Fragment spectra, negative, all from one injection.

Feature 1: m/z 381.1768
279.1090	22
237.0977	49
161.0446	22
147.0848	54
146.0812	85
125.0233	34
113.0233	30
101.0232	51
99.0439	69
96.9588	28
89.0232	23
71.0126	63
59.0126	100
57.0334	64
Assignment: The ion is C16H29O10-. Confidence 0.91. RT = 5.1 min CE 40.
Annotated peaks: 161.0446: C6H9O5-; 125.0233: C6H5O3-; 113.0233: C5H5O3-; 101.0232: C4H5O3-; 99.0439: C5H7O2-; 89.0232: C3H5O3-; 71.0126: C3H3O2-; 59.0126: C2H3O2-; 57.0334: C3H5O-

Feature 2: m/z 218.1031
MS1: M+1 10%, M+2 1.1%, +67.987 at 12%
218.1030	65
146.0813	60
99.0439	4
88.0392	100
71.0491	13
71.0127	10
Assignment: Putatively pantothenic acid (C9H17NO5, [M-H]-): C(=O)(O)CCNC(=O)C(O)C(C)(C)CO. Class: Organooxygen compounds. RT = 5.1 min CE 40.
Annotated peaks: 218.1030: precursor; 146.0813: C6H12NO3-; 99.0439: C5H7O2-; 88.0392: C3H6NO2-; 71.0491: C4H7O-; 71.0127: C3H3O2-

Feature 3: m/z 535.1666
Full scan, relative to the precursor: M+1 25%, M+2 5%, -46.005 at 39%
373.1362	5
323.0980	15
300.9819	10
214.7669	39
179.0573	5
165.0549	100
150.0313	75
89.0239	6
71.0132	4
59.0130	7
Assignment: The ion is C22H31O15-. Likely class: Organooxygen compounds. Confidence 1.00. RT = 5.1 min CE 40.
Annotated peaks: 165.0549: C9H9O3-; 150.0313: C8H6O3-•; 89.0239: C3H5O3-; 71.0132: C3H3O2-; 59.0130: C2H3O2-

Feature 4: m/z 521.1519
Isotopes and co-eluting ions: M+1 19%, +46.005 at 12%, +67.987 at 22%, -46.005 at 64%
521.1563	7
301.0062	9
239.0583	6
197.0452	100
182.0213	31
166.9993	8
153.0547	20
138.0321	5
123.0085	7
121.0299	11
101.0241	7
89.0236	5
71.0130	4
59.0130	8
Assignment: The ion is C21H29O15-. Likely class: Tannins. Confidence 0.99. RT = 5.1 min CE 40.
Annotated peaks: 197.0452: C9H9O5-; 182.0213: C8H6O5-•; 153.0547: C8H9O3-; 101.0241: C4H5O3-; 89.0236: C3H5O3-; 71.0130: C3H3O2-; 59.0130: C2H3O2-

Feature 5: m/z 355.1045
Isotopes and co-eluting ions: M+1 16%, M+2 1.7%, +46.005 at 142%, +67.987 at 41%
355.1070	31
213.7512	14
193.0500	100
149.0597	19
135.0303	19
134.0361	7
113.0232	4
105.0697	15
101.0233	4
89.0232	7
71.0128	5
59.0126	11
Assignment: [M-H]- of C16H20O9. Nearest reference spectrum 3-[4-methoxy-2-[(2S,3R,4S,5S,6R)-3,4,5-trihydroxy-6-(hydroxymethyl)oxan-2-yl]oxyphenyl]prop-2-enoic acid, COc1ccc(C=CC(=O)O)c(OC2OC(CO)C(O)C(O)C2O)c1; the fit is partial, so an isomer is as likely. Compound class: Organooxygen compounds. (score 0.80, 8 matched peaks). RT = 5.1 min CE 40.
Annotated peaks: 193.0500: C10H9O4-; 149.0597: C9H9O2-; 113.0232: C5H5O3-; 101.0233: C4H5O3-; 89.0232: C3H5O3-; 71.0128: C3H3O2-; 59.0126: C2H3O2-

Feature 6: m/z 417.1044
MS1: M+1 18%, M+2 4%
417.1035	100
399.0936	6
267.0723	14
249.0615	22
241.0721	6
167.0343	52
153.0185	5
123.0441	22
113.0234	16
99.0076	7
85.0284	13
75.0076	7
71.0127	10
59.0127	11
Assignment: The ion is C17H21O12-. Confidence 1.00. RT = 5.1 min CE 40.
Annotated peaks: 417.1035: precursor; 167.0343: C8H7O4-; 153.0185: C7H5O4-; 123.0441: C7H7O2-; 113.0234: C5H5O3-; 99.0076: C4H3O3-; 85.0284: C4H5O2-; 75.0076: C2H3O3-; 71.0127: C3H3O2-; 59.0127: C2H3O2-

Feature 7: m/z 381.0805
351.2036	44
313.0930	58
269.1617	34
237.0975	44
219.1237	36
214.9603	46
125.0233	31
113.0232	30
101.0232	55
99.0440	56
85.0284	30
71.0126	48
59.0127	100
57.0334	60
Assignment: The ion is C15H18NaO10-. This ion alone may not settle the call. Confidence 0.91. RT = 5.1 min CE 40.
Annotated peaks: 125.0233: C6H5O3-; 113.0232: C5H5O3-; 101.0232: C4H5O3-; 99.0440: C5H7O2-; 85.0284: C4H5O2-; 71.0126: C3H3O2-; 59.0127: C2H3O2-; 57.0334: C3H5O-

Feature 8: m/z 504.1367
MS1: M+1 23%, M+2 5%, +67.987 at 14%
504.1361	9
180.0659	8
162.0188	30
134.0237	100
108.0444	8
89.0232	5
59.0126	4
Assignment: DIBOA + O-Hex-Hex, O=C1C(OC2OC(CO)C(OC3OC(CO)C(O)C(O)C3O)C(O)C2O)Oc2ccccc2N1O or a close isomer (C20H27NO14, [M-H]-). Likely class: Benzoxazines. Confidence 0.97. RT = 5.2 min CE 40.
Annotated peaks: 504.1361: precursor; 180.0659: C9H10NO3-; 134.0237: C7H4NO2-; 108.0444: C6H6NO-; 89.0232: C3H5O3-; 59.0126: C2H3O2-
Chance of each structure for C20H27NO14 [M-H]-: 0.13 DIBOA + O-Hex-Hex, O=C1C(OC2OC(CO)C(OC3OC(CO)C(O)C(O)C3O)C(O)C2O)Oc2ccccc2N1O; 0.06 O=C1C(OC2OC(CO)C(O)C(OC3OC(CO)C(O)C(O)C3O)C2O)Oc2ccccc2N1O (in silico); 0.81 none of these

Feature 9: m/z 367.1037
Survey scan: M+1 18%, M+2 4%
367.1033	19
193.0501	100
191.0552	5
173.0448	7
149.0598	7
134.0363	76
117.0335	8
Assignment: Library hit: 3-O-Feruloylquinic acid; C17H20O9; [M-H]-; C1(O)C(O)CC(O)(C(=O)O)CC1OC(=O)C=Cc1ccc(O)c(OC)c1. Compound class: Organic oxygen compounds > Organooxygen compounds. RT = 5.2 min CE 40.
Annotated peaks: 367.1033: precursor; 193.0501: C10H9O4-; 191.0552: C7H11O6- quinate; 173.0448: C7H9O5-; 149.0598: C9H9O2-; 134.0363: C8H6O2-•; 117.0335: C8H5O-

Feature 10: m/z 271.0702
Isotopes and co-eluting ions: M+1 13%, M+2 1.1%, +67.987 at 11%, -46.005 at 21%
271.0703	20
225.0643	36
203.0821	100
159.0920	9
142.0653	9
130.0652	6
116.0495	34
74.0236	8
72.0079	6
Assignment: The ion is C12H12N2NaO4-. Likely class: Indoles and derivatives. This ion alone may not settle the call. Confidence 0.98. RT = 5.2 min CE 40.
Annotated peaks: 271.0703: precursor; 203.0821: C11H11N2O2-; 159.0920: C10H11N2-; 142.0653: C10H8N-; 130.0652: C9H8N-; 116.0495: C8H6N-; 74.0236: C2H4NO2-; 72.0079: C2H2NO2-

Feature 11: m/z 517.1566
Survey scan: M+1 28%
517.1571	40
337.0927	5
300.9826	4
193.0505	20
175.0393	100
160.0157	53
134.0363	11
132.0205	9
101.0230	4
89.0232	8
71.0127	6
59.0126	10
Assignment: The ion is C22H29O14-. Likely class: Cinnamic acids and derivatives. Confidence 1.00. RT = 5.2 min CE 40.
Annotated peaks: 517.1571: precursor; 175.0393: C10H7O3-; 134.0363: C8H6O2-•; 101.0230: C4H5O3-; 89.0232: C3H5O3-; 71.0127: C3H3O2-; 59.0126: C2H3O2-

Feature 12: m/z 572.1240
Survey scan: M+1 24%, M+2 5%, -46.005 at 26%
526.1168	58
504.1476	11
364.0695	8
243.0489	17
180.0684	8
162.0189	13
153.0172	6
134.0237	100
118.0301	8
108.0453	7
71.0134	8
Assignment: The ion is C21H27NNaO16-. Likely class: Benzoxazines. This ion alone may not settle the call. Confidence 0.98. RT = 5.2 min CE 40.
Annotated peaks: 364.0695: C9H18NO14-; 243.0489: C10H11O7-; 134.0237: C7H4NO2-; 108.0453: C6H6NO-; 71.0134: C3H3O2-

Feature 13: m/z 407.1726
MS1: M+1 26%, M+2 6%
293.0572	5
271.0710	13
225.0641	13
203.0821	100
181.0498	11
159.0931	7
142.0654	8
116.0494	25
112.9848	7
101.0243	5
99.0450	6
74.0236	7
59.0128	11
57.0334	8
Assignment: The ion is C22H23N4O4-. Confidence 0.99. RT = 5.2 min CE 40.
Annotated peaks: 271.0710: C14H11N2O4-; 203.0821: C11H11N2O2-; 181.0498: C9H9O4-; 142.0654: C10H8N-; 116.0494: C8H6N-; 101.0243: C4H5O3-; 99.0450: C5H7O2-; 74.0236: C2H4NO2-; 59.0128: C2H3O2-; 57.0334: C3H5O-

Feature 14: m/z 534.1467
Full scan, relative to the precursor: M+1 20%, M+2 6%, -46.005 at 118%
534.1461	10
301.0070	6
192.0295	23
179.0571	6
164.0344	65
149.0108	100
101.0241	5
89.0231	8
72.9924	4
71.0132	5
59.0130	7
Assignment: The ion is C21H28NO15-. Likely class: Benzoxazines. Confidence 1.00. RT = 5.2 min CE 40.
Annotated peaks: 534.1461: precursor; 192.0295: C9H6NO4-; 164.0344: C8H6NO3-; 101.0241: C4H5O3-; 89.0231: C3H5O3-; 72.9924: C2HO3-; 71.0132: C3H3O2-; 59.0130: C2H3O2-

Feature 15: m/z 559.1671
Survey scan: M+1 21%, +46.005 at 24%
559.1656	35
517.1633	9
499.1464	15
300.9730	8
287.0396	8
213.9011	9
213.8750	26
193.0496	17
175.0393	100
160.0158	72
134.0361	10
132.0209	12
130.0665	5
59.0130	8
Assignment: The ion is C24H31O15-. Likely class: Cinnamic acids and derivatives. Confidence 1.00. RT = 5.2 min CE 40.
Annotated peaks: 559.1656: precursor; 287.0396: C11H11O9-; 193.0496: C10H9O4-; 175.0393: C10H7O3-; 134.0361: C8H6O2-•; 59.0130: C2H3O2-

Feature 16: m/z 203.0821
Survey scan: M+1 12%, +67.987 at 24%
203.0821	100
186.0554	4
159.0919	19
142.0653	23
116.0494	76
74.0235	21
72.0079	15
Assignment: Neutral formula C11H12N2O2 ([M-H]-); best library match Tryptophan, SMILES NC(Cc1c[nH]c2ccccc12)C(=O)O. A positional isomer or stereoisomer could give the same spectrum. (Organoheterocyclic compounds / Indoles and derivatives). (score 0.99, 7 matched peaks) Possibly an in-source product of scan 10. RT = 5.2 min CE 40.
Annotated peaks: 203.0821: precursor; 186.0554: C11H8NO2-; 159.0919: C10H11N2-; 142.0653: C10H8N-; 116.0494: C8H6N-; 74.0235: C2H4NO2- glycinate; 72.0079: C2H2NO2-

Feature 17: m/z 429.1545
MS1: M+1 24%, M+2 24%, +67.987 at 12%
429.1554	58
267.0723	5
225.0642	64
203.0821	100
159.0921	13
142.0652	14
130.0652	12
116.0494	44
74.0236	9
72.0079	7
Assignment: [2M+Na-2H]- of Tryptophan (C11H12N2O2); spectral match. NC(Cc1c[nH]c2ccccc12)C(=O)O. Class: Organoheterocyclic compounds / Indoles and derivatives. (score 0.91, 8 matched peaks). RT = 5.2 min CE 40.
Annotated peaks: 429.1554: precursor; 159.0921: C10H11N2-; 142.0652: C10H8N-; 130.0652: C9H8N-; 116.0494: C8H6N-; 74.0236: C2H4NO2- glycinate; 72.0079: C2H2NO2-

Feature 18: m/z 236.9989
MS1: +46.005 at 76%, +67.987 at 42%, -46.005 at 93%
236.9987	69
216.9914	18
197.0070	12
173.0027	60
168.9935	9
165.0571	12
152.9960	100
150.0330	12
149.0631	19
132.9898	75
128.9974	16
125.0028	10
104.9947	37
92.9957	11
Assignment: The ion is C6H3F6O3-. Confidence 0.98. RT = 5.3 min CE 40.
Annotated peaks: 236.9987: precursor; 216.9914: C6H2F5O3-; 173.0027: C5H2F5O-; 132.9898: C5F3O-; 104.9947: C4F3-; 92.9957: C3F3-

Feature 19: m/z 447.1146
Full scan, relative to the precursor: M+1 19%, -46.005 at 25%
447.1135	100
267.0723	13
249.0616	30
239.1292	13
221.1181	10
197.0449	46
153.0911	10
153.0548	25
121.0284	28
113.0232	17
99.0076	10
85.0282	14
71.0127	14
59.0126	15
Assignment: The ion is C18H23O13-. Likely class: Tannins. Confidence 1.00. RT = 5.3 min CE 40.
Annotated peaks: 447.1135: precursor; 197.0449: C9H9O5-; 153.0911: C9H13O2-; 153.0548: C8H9O3-; 121.0284: C7H5O2-; 113.0232: C5H5O3-; 99.0076: C4H3O3-; 85.0282: C4H5O2-; 71.0127: C3H3O2-; 59.0126: C2H3O2-

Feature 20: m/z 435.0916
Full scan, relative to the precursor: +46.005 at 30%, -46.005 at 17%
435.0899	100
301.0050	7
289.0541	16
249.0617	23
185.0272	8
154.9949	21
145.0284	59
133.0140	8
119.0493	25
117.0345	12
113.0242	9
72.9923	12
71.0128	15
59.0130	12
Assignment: The ion is C18H20NaO11-. This ion alone may not settle the call. Confidence 0.96. RT = 5.3 min CE 40.
Annotated peaks: 435.0899: precursor; 289.0541: C11H13O9-; 154.9949: C4H4NaO5-; 145.0284: C9H5O2-; 133.0140: C4H5O5-; 119.0493: C8H7O-; 117.0345: C8H5O-; 113.0242: C5H5O3-; 72.9923: C2HO3-; 71.0128: C3H3O2-; 59.0130: C2H3O2-

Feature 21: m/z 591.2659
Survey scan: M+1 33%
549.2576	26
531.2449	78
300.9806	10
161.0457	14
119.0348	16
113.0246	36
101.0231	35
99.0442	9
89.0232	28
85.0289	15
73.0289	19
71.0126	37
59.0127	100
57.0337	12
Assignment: The ion is C27H43O14-. Confidence 1.00. RT = 5.3 min CE 40.
Annotated peaks: 119.0348: C4H7O4-; 113.0246: C5H5O3-; 101.0231: C4H5O3-; 99.0442: C5H7O2-; 89.0232: C3H5O3-; 85.0289: C4H5O2-; 73.0289: C3H5O2-; 71.0126: C3H3O2-; 59.0127: C2H3O2-; 57.0337: C3H5O-

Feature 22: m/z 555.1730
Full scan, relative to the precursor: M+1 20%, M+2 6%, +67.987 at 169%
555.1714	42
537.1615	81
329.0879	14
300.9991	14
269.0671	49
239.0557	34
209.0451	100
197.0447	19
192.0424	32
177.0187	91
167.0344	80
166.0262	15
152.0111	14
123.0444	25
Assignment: Likely formula C25H32O14 ([M-H]-, ion C25H31O14-). Confidence 0.91. RT = 5.3 min CE 40.
Annotated peaks: 555.1714: precursor; 209.0451: C10H9O5-; 197.0447: C9H9O5-; 192.0424: C10H8O4-•; 177.0187: C9H5O4-; 167.0344: C8H7O4-; 166.0262: C8H6O4-•; 152.0111: C7H4O4-•; 123.0444: C7H7O2-

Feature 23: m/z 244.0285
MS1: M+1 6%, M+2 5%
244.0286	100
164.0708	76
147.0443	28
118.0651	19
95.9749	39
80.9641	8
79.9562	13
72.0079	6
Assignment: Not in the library, but it fragments like 3-Phenyllactic acid sulfate (O=C(O)C(Cc1ccccc1)OS(=O)(=O)O) offset by -0.9840 = +HN -O. That gives C9H11NO5S ([M-H]-). The link is tentative. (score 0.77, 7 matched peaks). RT = 5.3 min CE 40.
Annotated peaks: 244.0286: precursor; 164.0708: C9H10NO2-; 147.0443: C9H7O2-; 118.0651: C8H8N-; 72.0079: C2H2NO2-

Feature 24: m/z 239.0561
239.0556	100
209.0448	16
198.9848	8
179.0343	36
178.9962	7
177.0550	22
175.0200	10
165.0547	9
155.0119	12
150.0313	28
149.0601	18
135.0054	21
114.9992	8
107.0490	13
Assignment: The ion is C11H11O6-. Confidence 1.00. RT = 5.3 min CE 40.
Annotated peaks: 239.0556: precursor; 209.0448: C10H9O5-; 179.0343: C9H7O4-; 177.0550: C10H9O3-; 165.0547: C9H9O3-; 150.0313: C8H6O3-•; 149.0601: C9H9O2-; 107.0490: C7H7O-

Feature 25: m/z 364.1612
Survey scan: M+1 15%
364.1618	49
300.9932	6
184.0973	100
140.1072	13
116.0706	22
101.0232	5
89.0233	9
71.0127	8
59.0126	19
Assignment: Likely formula C15H27NO9 ([M-H]-, ion C15H26NO9-). Confidence 0.99. RT = 5.3 min CE 40.
Annotated peaks: 364.1618: precursor; 184.0973: C9H14NO3-; 140.1072: C8H14NO-; 116.0706: C5H10NO2-; 101.0232: C4H5O3-; 89.0233: C3H5O3-; 71.0127: C3H3O2-; 59.0126: C2H3O2-

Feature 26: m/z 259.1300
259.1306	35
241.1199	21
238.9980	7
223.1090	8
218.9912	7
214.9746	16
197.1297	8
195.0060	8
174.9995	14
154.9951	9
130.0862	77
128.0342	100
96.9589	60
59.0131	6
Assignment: The ion is C11H19N2O5-. Likely class: Carboxylic acids and derivatives. Confidence 1.00. RT = 5.4 min CE 40.
Annotated peaks: 259.1306: precursor; 130.0862: C6H12NO2-; 128.0342: C5H6NO3-; 59.0131: C2H3O2-

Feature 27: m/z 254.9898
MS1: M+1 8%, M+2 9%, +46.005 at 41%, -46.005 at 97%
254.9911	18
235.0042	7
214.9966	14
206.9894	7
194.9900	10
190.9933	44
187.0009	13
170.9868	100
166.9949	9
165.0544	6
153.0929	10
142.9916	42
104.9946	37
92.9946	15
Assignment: The ion is C6H2F7O3-. Confidence 0.97. RT = 5.4 min CE 40.
Annotated peaks: 254.9911: precursor; 190.9933: C5HF6O-; 142.9916: C4F5-; 104.9946: C4F3-; 92.9946: C3F3-

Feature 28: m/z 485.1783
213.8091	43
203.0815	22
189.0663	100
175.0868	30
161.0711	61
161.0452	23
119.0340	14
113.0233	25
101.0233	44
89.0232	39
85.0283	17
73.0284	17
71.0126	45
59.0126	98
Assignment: Likely formula C21H30N2O11 ([M-H]-, ion C21H29N2O11-). Confidence 0.92. RT = 5.4 min CE 40.
Annotated peaks: 203.0815: C11H11N2O2-; 189.0663: C10H9N2O2-; 175.0868: C10H11N2O-; 161.0711: C9H9N2O-; 161.0452: C6H9O5-; 119.0340: C4H7O4-; 113.0233: C5H5O3-; 101.0233: C4H5O3-; 89.0232: C3H5O3-; 85.0283: C4H5O2-; 73.0284: C3H5O2-; 71.0126: C3H3O2-; 59.0126: C2H3O2-

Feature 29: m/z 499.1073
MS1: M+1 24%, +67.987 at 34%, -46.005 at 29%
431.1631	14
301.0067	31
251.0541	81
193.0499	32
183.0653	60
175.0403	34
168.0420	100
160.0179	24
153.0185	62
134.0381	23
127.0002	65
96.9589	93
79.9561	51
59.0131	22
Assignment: The ion is C19H22F3O12-. Likely class: Organooxygen compounds. This ion alone may not settle the call. Confidence 0.98. RT = 5.4 min CE 40.
Annotated peaks: 251.0541: C12H11O6-; 59.0131: C2H3O2-

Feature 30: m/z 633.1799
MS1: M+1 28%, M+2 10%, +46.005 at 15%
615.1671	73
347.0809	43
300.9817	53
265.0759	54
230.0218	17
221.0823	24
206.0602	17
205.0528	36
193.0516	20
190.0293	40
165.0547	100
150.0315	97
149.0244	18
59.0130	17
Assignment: Likely formula C28H36O15 ([M+Na-2H]-, ion C28H34NaO15-). This ion alone may not settle the call. Confidence 0.93. RT = 5.4 min CE 40.
Annotated peaks: 615.1671: C28H32NaO14-; 165.0547: C9H9O3-; 150.0315: C8H6O3-•; 59.0130: C2H3O2-

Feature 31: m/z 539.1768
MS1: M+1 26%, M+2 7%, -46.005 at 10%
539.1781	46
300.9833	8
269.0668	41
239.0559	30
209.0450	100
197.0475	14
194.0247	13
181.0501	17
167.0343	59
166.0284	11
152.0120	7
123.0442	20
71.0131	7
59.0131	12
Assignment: The ion is C25H31O13-. Confidence 1.00. RT = 5.4 min CE 40.
Annotated peaks: 539.1781: precursor; 209.0450: C10H9O5-; 181.0501: C9H9O4-; 167.0343: C8H7O4-; 123.0442: C7H7O2-; 71.0131: C3H3O2-; 59.0131: C2H3O2-

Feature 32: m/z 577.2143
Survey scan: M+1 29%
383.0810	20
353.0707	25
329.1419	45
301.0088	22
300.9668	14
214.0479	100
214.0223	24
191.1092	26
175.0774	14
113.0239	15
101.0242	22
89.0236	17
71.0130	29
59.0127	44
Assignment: The ion is C25H37O15-. Confidence 0.93. RT = 5.4 min CE 40.
Annotated peaks: 383.0810: C13H19O13-; 353.0707: C12H17O12-; 329.1419: C12H25O10-; 300.9668: C6H5O14-; 214.0479: C9H10O6-•; 113.0239: C5H5O3-; 101.0242: C4H5O3-; 89.0236: C3H5O3-; 71.0130: C3H3O2-; 59.0127: C2H3O2-
Chance of each structure for C25H38O15 [M-H]-: 0.06 OCC1OC(OC2C(OCC3OC(OCCc4ccccc4)C(O)C(O)C3O)OCC2(O)CO)C(O)C(O)C1O; 0.04 CC1OC(OC2C(OC3C(CO)OC(OCc4ccccc4)C(O)C3O)OC(CO)C(O)C2O)C(O)C(O)C1O; 0.90 none of these

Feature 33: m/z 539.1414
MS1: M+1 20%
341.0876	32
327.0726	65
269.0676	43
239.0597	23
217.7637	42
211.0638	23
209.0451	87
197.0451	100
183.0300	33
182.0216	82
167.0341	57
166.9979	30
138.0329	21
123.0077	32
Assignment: The ion is C24H27O14-. Likely class: Tannins. Confidence 0.94. RT = 5.4 min CE 40.
Annotated peaks: 209.0451: C10H9O5-; 197.0451: C9H9O5-; 182.0216: C8H6O5-•; 167.0341: C8H7O4-

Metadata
Sample origin: Triticum aestivum
Instrument: Thermo Q Exactive HF-X Orbitrap
Strain: Zhoumai 22
Method: negative polarity, C18
Extract: 80% methanol
Material: grain
This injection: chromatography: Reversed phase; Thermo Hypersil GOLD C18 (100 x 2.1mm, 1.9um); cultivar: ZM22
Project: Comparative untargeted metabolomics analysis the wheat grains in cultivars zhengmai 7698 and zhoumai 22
